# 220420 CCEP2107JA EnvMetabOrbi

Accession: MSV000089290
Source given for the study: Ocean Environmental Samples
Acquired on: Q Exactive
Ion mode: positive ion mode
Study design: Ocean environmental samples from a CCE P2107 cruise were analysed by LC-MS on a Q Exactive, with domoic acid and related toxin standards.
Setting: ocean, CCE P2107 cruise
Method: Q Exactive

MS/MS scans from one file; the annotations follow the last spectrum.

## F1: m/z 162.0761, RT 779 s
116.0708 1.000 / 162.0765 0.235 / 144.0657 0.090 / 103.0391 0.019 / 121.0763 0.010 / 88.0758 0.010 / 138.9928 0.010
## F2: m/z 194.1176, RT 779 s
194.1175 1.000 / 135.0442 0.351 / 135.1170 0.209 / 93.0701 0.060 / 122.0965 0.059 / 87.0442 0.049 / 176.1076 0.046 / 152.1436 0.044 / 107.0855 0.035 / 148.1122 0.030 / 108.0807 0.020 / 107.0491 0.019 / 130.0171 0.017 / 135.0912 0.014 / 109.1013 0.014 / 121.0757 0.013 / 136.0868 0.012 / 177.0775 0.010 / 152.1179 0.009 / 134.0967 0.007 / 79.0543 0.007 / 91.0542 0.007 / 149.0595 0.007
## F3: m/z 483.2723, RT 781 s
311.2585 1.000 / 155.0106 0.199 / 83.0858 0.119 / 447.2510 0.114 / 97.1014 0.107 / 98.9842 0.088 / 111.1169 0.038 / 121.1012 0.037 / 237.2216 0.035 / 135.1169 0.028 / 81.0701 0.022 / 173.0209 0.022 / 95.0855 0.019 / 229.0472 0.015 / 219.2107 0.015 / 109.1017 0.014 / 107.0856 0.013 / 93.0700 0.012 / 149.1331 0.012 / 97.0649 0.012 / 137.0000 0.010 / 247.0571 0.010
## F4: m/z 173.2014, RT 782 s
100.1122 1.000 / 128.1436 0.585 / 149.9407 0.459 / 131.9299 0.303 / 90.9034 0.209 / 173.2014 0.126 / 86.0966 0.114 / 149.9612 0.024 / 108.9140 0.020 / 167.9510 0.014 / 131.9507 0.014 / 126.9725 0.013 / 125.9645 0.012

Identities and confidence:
F1 (162.0761): Likely formula C6H11NO4 ([M+H]+, ion C6H12NO4+).
Annotated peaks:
  m/z 116.0708 C5H10NO2+
  m/z 144.0657 C6H10NO3+
  m/z 162.0765 C6H12NO4+ (precursor)
F2 (194.1176): Composition C11H16NO2+; not identified further.
Candidates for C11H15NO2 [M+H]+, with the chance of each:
  19% 2-phenyl-2-(propylamino)acetic acid, CCCNC(C(=O)O)c1ccccc1
  4% 4-(benzylamino)butanoic acid, O=C(O)CCCNCc1ccccc1
  77% not listed
Annotated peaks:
  m/z 87.0442 C4H7O2+
  m/z 93.0701 C7H9+
  m/z 107.0491 C7H7O+
  m/z 107.0855 C8H11+
  m/z 108.0807 C7H10N+
  m/z 109.1013 C8H13+
  m/z 122.0965 C8H12N+
  m/z 135.0442 C8H7O2+
  m/z 135.1170 C10H15+
  m/z 148.1122 C10H14N+
  m/z 176.1076 C11H14NO+
  m/z 194.1175 C11H16NO2+ (precursor)
F3 (483.2723): Likely formula C22H43O9P ([M+H]+, ion C22H44O9P+).
Annotated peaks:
  m/z 83.0858 C6H11+
  m/z 97.1014 C7H13+
  m/z 98.9842 H4O4P+
  m/z 155.0106 C3H8O5P+
  m/z 311.2585 C19H35O3+
  m/z 447.2510 C22H40O7P+
F4 (173.2014): Likely formula C10H24N2 ([M+H]+, ion C10H25N2+). Likely class: Organonitrogen compounds. Confidence 0.99.
Annotated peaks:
  m/z 86.0966 C5H12N+
  m/z 100.1122 C6H14N+
  m/z 128.1436 C8H18N+
  m/z 173.2014 C10H25N2+ (precursor)
